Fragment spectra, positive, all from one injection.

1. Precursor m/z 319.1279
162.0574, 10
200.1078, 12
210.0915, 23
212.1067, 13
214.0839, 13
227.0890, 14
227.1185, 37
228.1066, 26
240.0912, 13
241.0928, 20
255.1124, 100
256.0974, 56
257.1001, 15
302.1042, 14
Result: C16H19N2O5+; most likely C16H18N2O5 as [M+H]+. No structure assigned. Confidence 0.90. RT = 3.4 min

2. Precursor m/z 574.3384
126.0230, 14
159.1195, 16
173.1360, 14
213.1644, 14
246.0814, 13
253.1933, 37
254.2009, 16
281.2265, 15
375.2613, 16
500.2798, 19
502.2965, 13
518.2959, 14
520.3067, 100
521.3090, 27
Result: Main product ions: 281.2265 C21H29+, 126.0230 C2H8NO3S+. [M+H]+ of C29H51NO8S: CC(CCC(O)C(C)C(=O)NCCS(=O)(=O)O)C1CCC2C3C(O)CC4CC(O)CCC4(C)C3CC(O)C12C, or an isomer much like it. Likely class: Steroids and steroid derivatives. Confidence 0.90. RT = 4.5 min

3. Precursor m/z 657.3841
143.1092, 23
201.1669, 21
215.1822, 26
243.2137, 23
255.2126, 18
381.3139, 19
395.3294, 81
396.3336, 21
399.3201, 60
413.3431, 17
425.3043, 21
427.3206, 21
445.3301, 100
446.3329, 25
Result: No confident match or formula. RT = 4.8 min

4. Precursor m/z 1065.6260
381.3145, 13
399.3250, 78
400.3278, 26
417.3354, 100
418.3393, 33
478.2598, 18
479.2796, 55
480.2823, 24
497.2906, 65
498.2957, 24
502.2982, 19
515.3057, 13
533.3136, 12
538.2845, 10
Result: Fragment formulas: 417.3354 C27H45O3+, 399.3250 C27H43O2+, 381.3145 C27H41O+. Composition C54H97O16S2+; not identified further. Likely class: Steroids and steroid derivatives. Confidence 1.00. RT = 4.8 min.
Ranked candidates for C27H48O8S [2M+H]+: 0.24 5b-Cyprinol sulfate, CC(CCCC(CO)COS(=O)(=O)O)C1CCC2C3C(O)CC4CC(O)CCC4(C)C3CC(O)C12C | 0.07 CC(CCCC(CO)COS(=O)(=O)O)C1CCC2C3C(O)CC4CC(O)CCC4(C)C3C(O)CC12C | 0.03 CC(CCCC(C)(O)COS(=O)(=O)O)C1CCC2C3C(O)CC4CC(O)CCC4(C)C3CC(O)C12C | 0.66 none of these

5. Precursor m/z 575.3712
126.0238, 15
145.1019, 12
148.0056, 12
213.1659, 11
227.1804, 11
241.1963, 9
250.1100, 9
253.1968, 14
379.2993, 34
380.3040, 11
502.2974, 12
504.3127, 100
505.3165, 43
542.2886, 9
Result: Main product ions: 253.1968 C19H25+, 148.0056 C4H6NO3S+, 145.1019 C11H13+. C29H55N2O7S+; most likely C29H51NO7S as [M+NH4]+. No structure assigned. Likely class: Steroids and steroid derivatives. Confidence 0.96. RT = 4.9 min.
Ranked candidates for C29H51NO7S [M+NH4]+: 0.47 CC(CCCC(C)C1CCC2C3C(O)CC4CC(O)CCC4(C)C3CC(O)C12C)C(=O)NCCS(=O)(=O)O | 0.53 none of these

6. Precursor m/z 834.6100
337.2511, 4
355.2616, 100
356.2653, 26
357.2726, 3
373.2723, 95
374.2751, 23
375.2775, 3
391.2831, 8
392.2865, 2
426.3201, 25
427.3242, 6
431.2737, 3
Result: Peaks explained: 391.2831 C24H39O4+, 373.2723 C24H37O3+, 355.2616 C24H35O2+. Composition C48H84NO10+; not identified further. Likely class: Steroids and steroid derivatives. Confidence 0.97. RT = 5.0 min

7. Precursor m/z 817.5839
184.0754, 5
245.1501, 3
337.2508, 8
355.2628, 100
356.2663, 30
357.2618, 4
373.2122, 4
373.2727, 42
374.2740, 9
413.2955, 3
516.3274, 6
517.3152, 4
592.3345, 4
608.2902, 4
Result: Composition C48H81O10+; not identified further. Likely class: Steroids and steroid derivatives. Confidence 1.00. RT = 5.0 min.
Ranked candidates for C24H40O5 [2M+H]+: 0.30 cholic acid, CC(CCC(=O)O)C1CCC2C3C(O)CC4CC(O)CCC4(C)C3CC(O)C12C | 0.70 none of these

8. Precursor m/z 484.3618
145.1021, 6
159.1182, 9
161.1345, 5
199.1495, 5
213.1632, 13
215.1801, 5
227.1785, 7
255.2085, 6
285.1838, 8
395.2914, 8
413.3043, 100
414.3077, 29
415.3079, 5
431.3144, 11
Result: C27H50NO6+; most likely C27H46O6 as [M+NH4]+. No structure assigned. Likely class: Steroids and steroid derivatives. Confidence 0.94. RT = 5.0 min.
Ranked candidates for C27H46O6 [M+NH4]+: 0.13 CC(CCC(O)C(C)C(=O)O)C1CCC2C3C(O)CC4CC(O)CCC4(C)C3CC(O)C12C | 0.11 CC(CCCC(C)(O)C(=O)O)C1CCC2C3C(O)CC4CC(O)CCC4(C)C3CC(O)C12C | 0.03 CC(CCC(O)C(C)C(=O)O)C1C(O)CC2C3C(O)CC4CC(O)CCC4(C)C3CCC21C | 0.73 none of these

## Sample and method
Source given for the study: animalia
Acquired on: maXis
Preparation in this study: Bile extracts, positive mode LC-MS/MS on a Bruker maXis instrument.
Material: bile
Method: positive mode LC-MS/MS, maXis
Title: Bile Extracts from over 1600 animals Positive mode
Keywords: Bile Acids, Animals, Bile Salts
Repository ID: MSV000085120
